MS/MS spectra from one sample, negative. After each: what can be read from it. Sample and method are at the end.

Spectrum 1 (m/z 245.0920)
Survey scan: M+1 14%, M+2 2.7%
58.028 / 17
70.028 / 17 (C3H4NO- (C10H9NO2 lost))
74.023 / 86 (C2H4NO2- glycinate)
98.023 / 18 (C4H4NO2- (C9H9NO lost))
116.033 / 31 (C4H6NO3- (C9H7N lost))
116.049 / 15 (C8H6N- (C5H7NO3 lost))
201.103 / 15
203.081 / 100 (C11H11N2O2- (C2H2O lost))
240.983 / 5
245.091 / 85 (C13H13N2O3- (precursor))
N-Acetyltryptophan, C13H14N2O3, [M-H]-, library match (level 2). SMILES CC(O)=NC(Cc1c[nH]c2ccccc12)C(=O)O No standard was run, so an isomer is possible. Compound class: Organic acids and derivatives > Carboxylic acids and derivatives. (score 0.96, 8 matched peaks). It comes off at 2.8 min. CE 30.

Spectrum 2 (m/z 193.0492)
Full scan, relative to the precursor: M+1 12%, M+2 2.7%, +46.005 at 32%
83.012 / 3 (C4H3O2- (C6H6O2 lost))
137.059 / 1 (C8H9O2- (C2O2 lost))
149.059 / 3 (C9H9O2- (CO2 lost))
151.038 / 1 (C8H7O3- (C2H2O lost))
165.054 / 2 (C9H9O3- (CO lost))
175.039 / 5 (C10H7O3- (H2O lost))
193.049 / 100 (C10H9O4- (precursor))
Best ion formula, uncertain: C10H9O4-. It comes off at 2.8 min. CE 30.

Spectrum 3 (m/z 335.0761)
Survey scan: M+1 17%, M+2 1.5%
135.043 / 18 (C8H7O2-)
161.023 / 100 (C9H5O3- (C7H10O5 lost))
173.044 / 13 (C7H9O5- (C9H6O3 lost))
179.034 / 18 (C9H7O4- (C7H8O4 lost))
335.076 / 69 (C16H15O8- (precursor))
C16H15O8-; most likely C16H16O8 as [M-H]-. No structure assigned. Class: Cinnamic acids and derivatives. It comes off at 2.8 min. CE 30.
Candidates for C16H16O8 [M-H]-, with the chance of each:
- 3-Caffeoylquinic acid lactone, O=C(C=Cc1ccc(O)c(O)c1)OC1CC2(O)CC(OC2=O)C1O: 10%
- 4-Caffeoyl-1,5-quinide, O=C(C=Cc1ccc(O)c(O)c1)OC1C(O)CC2(O)CC1OC2=O: 9%
- 4-o-caffeoylshikimic acid, O=C(C=Cc1ccc(O)c(O)c1)OC1C(O)C=C(C(=O)O)CC1O: 4%
- Dactylifric acid, O=C(C=Cc1ccc(O)c(O)c1)OC1C=C(C(=O)O)CC(O)C1O: 4%
- O=C(C=Cc1ccc(O)c(O)c1)OC1CC2(O)CC(O)C1OC2=O: 3%
- not listed: 70%

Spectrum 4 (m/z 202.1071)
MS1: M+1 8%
57.033 / 4
116.070 / 5 (C5H10NO2- (C4H6O2 lost))
130.086 / 13 (C6H12NO2- (C3H4O2 lost))
158.117 / 24 (C8H16NO2- (CO2 lost))
170.012 / 2
202.107 / 100 (C9H16NO4- (precursor))
C9H16NO4-; most likely C9H17NO4 as [M-H]-. No structure assigned. Class: Carboxylic acids and derivatives. It comes off at 2.9 min. CE 30.

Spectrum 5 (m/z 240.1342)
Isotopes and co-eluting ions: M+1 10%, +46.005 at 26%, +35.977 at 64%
160.038 / 6
165.053 / 7
199.953 / 5
222.123 / 100 (C11H16N3O2- (H2O lost))
240.134 / 37 (C11H18N3O3- (precursor))
C11H18N3O3-; most likely C11H19N3O3 as [M-H]-. No structure assigned. Class: Carboxylic acids and derivatives. It comes off at 2.9 min. CE 30.
Candidates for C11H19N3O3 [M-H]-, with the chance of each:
- CC(C)CC1NC(=O)C(CCC(N)=O)NC1=O: 16%
- 3-(5-butan-2-yl-3,6-dioxopiperazin-2-yl)propanamide, CCC(C)C1NC(=O)C(CCC(N)=O)NC1=O (in silico): 3%
- not listed: 81%

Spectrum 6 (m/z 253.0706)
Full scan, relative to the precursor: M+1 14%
59.012 / 5 (C2H3O2- (C10H10O4 lost))
106.002 / 4
109.063 / 4
149.059 / 6 (C9H9O2- (C3H4O4 lost))
150.067 / 36 (C9H10O2-•)
209.081 / 58 (C11H13O4- (CO2 lost))
253.071 / 100 (C12H13O6- (precursor))
C12H13O6-; most likely C12H14O6 as [M-H]-. No structure assigned. It comes off at 2.9 min. CE 30.
Candidates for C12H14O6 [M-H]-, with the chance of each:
- 2-((3,4-Dimethoxyphenyl)methyl))propanedioic Acid, COc1ccc(CC(C(=O)O)C(=O)O)cc1OC: 12%
- 2-[(2,5-dimethoxyphenyl)methyl]propanedioic acid, COc1ccc(OC)c(CC(C(=O)O)C(=O)O)c1: 4%
- 6-(carboxymethyl)-2,4-dimethoxy-3-methylbenzoic acid, COc1cc(CC(=O)O)c(C(=O)O)c(OC)c1C: 4%
- not listed: 80%

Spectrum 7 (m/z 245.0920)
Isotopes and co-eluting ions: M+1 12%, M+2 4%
58.028 / 15 (C2H4NO- (C11H9NO2 lost))
70.028 / 19 (C3H4NO- (C10H9NO2 lost))
74.023 / 84 (C2H4NO2- glycinate)
98.023 / 15 (C4H4NO2- (C9H9NO lost))
116.034 / 29 (C4H6NO3- (C9H7N lost))
116.049 / 21 (C8H6N- (C5H7NO3 lost))
201.103 / 7
203.081 / 100 (C11H11N2O2- (C2H2O lost))
245.092 / 71 (C13H13N2O3- (precursor))
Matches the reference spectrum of N-Acetyltryptophan. Formula C13H14N2O3, ion [M-H]-, structure CC(O)=NC(Cc1c[nH]c2ccccc12)C(=O)O. Compound class: Organic acids and derivatives / Carboxylic acids and derivatives. It comes off at 2.9 min. CE 30.

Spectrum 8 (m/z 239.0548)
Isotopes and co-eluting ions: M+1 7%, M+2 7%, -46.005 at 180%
72.991 / 15 (C2HO3- (C9H10O3 lost))
99.008 / 8 (C4H3O3- (C7H8O3 lost))
109.028 / 22 (C6H5O2- (C5H6O4 lost))
151.075 / 6 (C9H11O2- (C2O4 lost))
165.053 / 5 (C9H9O3- (C2H2O3 lost))
177.055 / 4 (C10H9O3- (CH2O3 lost))
195.065 / 6 (C10H11O4- (CO2 lost))
197.044 / 5 (C9H9O5- (C2H2O lost))
221.044 / 20 (C11H9O5- (H2O lost))
239.055 / 100 (C11H11O6- (precursor))
Ion formula C11H11O6-; adduct and structure open. It comes off at 2.9 min. CE 30.

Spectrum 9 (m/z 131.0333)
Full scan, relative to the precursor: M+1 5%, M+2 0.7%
69.033 / 8 (C4H5O- (CH2O3 lost))
87.043 / 100 (C4H7O2- (CO2 lost))
113.023 / 6 (C5H5O3- (H2O lost))
131.033 / 15 (C5H7O4- (precursor))
Ion formula C5H7O4-; adduct and structure open. It comes off at 2.9 min. CE 30.

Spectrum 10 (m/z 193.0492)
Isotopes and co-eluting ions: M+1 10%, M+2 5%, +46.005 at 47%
83.012 / 3 (C4H3O2- (C6H6O2 lost))
117.034 / 1 (C8H5O- (C2H4O3 lost))
119.039 / 2
123.043 / 4 (C7H7O2- (C3H2O2 lost))
134.035 / 1 (C8H6O2-•)
149.022 / 5 (C8H5O3- (C2H4O lost))
149.059 / 4 (C9H9O2- (CO2 lost))
165.054 / 2 (C9H9O3- (CO lost))
175.039 / 5 (C10H7O3- (H2O lost))
193.049 / 100 (C10H9O4- (precursor))
Best ion formula, uncertain: C10H9O4-. It comes off at 2.9 min. CE 30.

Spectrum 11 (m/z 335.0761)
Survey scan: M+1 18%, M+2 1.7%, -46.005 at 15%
135.044 / 20 (C8H7O2-)
161.023 / 100 (C9H5O3- (C7H10O5 lost))
173.044 / 17 (C7H9O5- (C9H6O3 lost))
179.034 / 23 (C9H7O4- (C7H8O4 lost))
335.075 / 81 (C16H15O8- (precursor))
Best ion formula, uncertain: C16H15O8-. Class: Cinnamic acids and derivatives. It comes off at 2.9 min. CE 30.

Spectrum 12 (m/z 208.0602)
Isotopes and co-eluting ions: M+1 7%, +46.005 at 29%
76.079 / 2
79.017 / 31 (C5H3O- (C5H7NO3 lost))
84.044 / 17 (C4H6NO- (C6H4O3 lost))
106.980 / 1
107.047 / 1
136.075 / 2 (C8H10NO- (C2O3 lost))
164.070 / 6 (C9H10NO2- (CO2 lost))
198.826 / 1
208.060 / 100 (C10H10NO4- (precursor))
Best ion formula, uncertain: C10H10NO4-. It comes off at 2.9 min. CE 30.
Candidates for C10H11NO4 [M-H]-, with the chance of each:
- CN1CC23C=CC(O2)C(C(=O)O)C3C1=O: 12%
- 1-(furan-2-ylmethyl)-5-oxopyrrolidine-2-carboxylic acid, O=C(O)C1CCC(=O)N1Cc1ccco1: 8%
- not listed: 80%

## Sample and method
Sample origin: Homo sapiens
Mass spectrometer: Thermo Q Exactive Plus Orbitrap
Preparation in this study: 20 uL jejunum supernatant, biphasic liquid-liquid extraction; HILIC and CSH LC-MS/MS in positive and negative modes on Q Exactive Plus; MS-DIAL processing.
Time: time point 14
Material: jejunum lumen supernatant
Method: HILIC, negative mode
Sample: factor: Time point 14
Study: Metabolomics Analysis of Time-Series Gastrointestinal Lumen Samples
